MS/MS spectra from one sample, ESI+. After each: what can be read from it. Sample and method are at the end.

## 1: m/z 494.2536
	126.022 = 398 <C2H8NO3S+>
	209.132 = 1000 <C16H17+>
	227.143 = 120 <C16H19O+>
	315.210 = 177 <C24H27+>
	333.221 = 775 <C24H29O+>
	351.231 = 694 <C24H31O2+>
	369.242 = 197 <C24H33O3+>
	458.236 = 183 <C26H36NO4S+ (loss of 2 H2O)>
	476.246 = 583 <C26H38NO5S+ (loss of H2O)>
	494.255 = 217 <precursor>
ID: The ion is C26H40NO6S+. (p = 0.97). Retention time: 11.4 min.
Chance of each structure: CC(CCC(=O)NCCS(=O)(=O)O)C1CCC2C3C(O)CC4=CC(=O)CCC4(C)C3CC(O)C12C as [M+H-H2O]+ (in silico) (12%); CC(CCC(=O)NCCS(=O)(=O)O)C1CCC2C3C=CC4=CC(=O)CCC4(C)C3CC(O)C12C as [M+H]+ (in silico) (9%); none of these (79%)

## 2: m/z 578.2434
	126.022 = 1000 <C2H8NO3S+>
	159.117 = 74 <C12H15+>
	208.064 = 123 <C7H14NO4S+>
	227.143 = 68 <C16H19O+>
	319.241 = 116 <C24H31+>
	337.252 = 409 <C24H33O+>
	355.262 = 64 <C24H35O2+>
	462.267 = 297
	480.276 = 96 <C26H42NO5S+ (loss of H2O4S)>
	578.251 = 73 <precursor>
ID: The ion is C26H44NO9S2+. Likely class: Steroids and steroid derivatives. (p = 1.00). Retention time: 11.4 min.

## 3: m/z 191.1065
	107.085 = 54 <C8H11+ (loss of C4H4O2)>
	121.101 = 56 <C9H13+ (loss of C3H2O2)>
	131.085 = 237 <C10H11+ (loss of C2H4O2)>
	133.101 = 85 <C10H13+ (loss of C2H2O2)>
	135.080 = 67 <C9H11O+ (loss of C3H4O)>
	145.101 = 203 <C11H13+ (loss of CH2O2)>
	163.112 = 145 <C11H15O+ (loss of CO)>
	173.096 = 193 <C12H13O+ (loss of H2O)>
	173.132 = 139
	191.106 = 1000 <precursor>
ID: The ion is C12H15O2+. (p = 1.00). Retention time: 11.4 min.

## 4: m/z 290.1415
	109.101 = 201 <C8H13+>
	122.027 = 198 <C3H8NO2S+>
	132.011 = 52 <C4H6NO2S+>
	133.101 = 124 <C10H13+>
	151.112 = 91 <C10H15O+>
	184.116 = 81 <C10H18NS+>
	226.126 = 159 <C12H20NOS+ (loss of CH2O2 + H2O)>
	230.121 = 556 <C11H20NO2S+ (loss of C2H4O2)>
	244.136 = 416 <C12H22NO2S+ (loss of CH2O2)>
	290.141 = 1000 <precursor>
ID: Best ion formula, uncertain: C13H24NO4S+. (p = 0.71). Retention time: 11.4 min.

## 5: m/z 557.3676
	95.049 = 626 <C6H7O+>
	107.085 = 760 <C8H11+>
	109.101 = 912 <C8H13+>
	125.096 = 735 <C8H13O+>
	127.112 = 1000 <C8H15O+>
	143.107 = 858 <C8H15O2+>
	155.106 = 987 <C9H15O2+>
	269.190 = 802 <C19H25O+>
	485.325 = 932 <C30H45O5+ (loss of H8O4)>
	503.339 = 787
ID: The ion is C30H53O9+. This ion alone may not settle the call. (p = 0.91). Retention time: 11.4 min.

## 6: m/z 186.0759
	96.044 = 55 <C5H6NO+ (loss of C3H6O3)>
	97.028 = 33
	98.060 = 85 <C5H8NO+ (loss of C3H4O3)>
	109.028 = 40
	126.055 = 300 <C6H8NO2+ (loss of C2H4O2)>
	127.039 = 45 <C6H7O3+ (loss of C2H5NO)>
	138.055 = 1000 <C7H8NO2+ (loss of CH4O2)>
	144.065 = 451 <C6H10NO3+ (loss of C2H2O)>
	168.065 = 260 <C8H10NO3+ (loss of H2O)>
	186.076 = 399 <precursor>
ID: The ion is C8H12NO4+. (p = 1.00). Retention time: 11.4 min.

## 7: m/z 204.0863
	84.044 = 111 <C4H6NO+>
	96.044 = 40 <C5H6NO+>
	98.060 = 68 <C5H8NO+>
	126.055 = 487 <C6H8NO2+ (loss of C2H6O3)>
	127.039 = 28
	138.055 = 1000 <C7H8NO2+ (loss of CH6O3)>
	144.065 = 288 <C6H10NO3+ (loss of C2H4O2)>
	168.065 = 228 <C8H10NO3+ (loss of 2 H2O)>
	186.076 = 115 <C8H12NO4+ (loss of H2O)>
	204.087 = 93 <precursor>
ID: The ion is C8H14NO5+. (p = 1.00). Retention time: 11.4 min.

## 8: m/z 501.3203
	89.060 = 1000
	107.085 = 388 <C8H11+>
	123.080 = 312 <C8H11O+>
	133.086 = 554
	133.101 = 317 <C10H13+>
	137.096 = 344 <C9H13O+>
	149.096 = 409 <C10H13O+>
	325.197 = 475
	465.292 = 335
	483.304 = 443
ID: The ion is C30H45O6+. (p = 0.97). Retention time: 11.4 min.

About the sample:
Sample origin: Homo sapiens
Preparation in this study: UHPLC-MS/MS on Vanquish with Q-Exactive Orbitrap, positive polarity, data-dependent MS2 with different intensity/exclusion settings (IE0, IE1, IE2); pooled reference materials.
Method: LC-MS/MS positive, data-dependent MS2 setting IE2
Material: meconium
Title: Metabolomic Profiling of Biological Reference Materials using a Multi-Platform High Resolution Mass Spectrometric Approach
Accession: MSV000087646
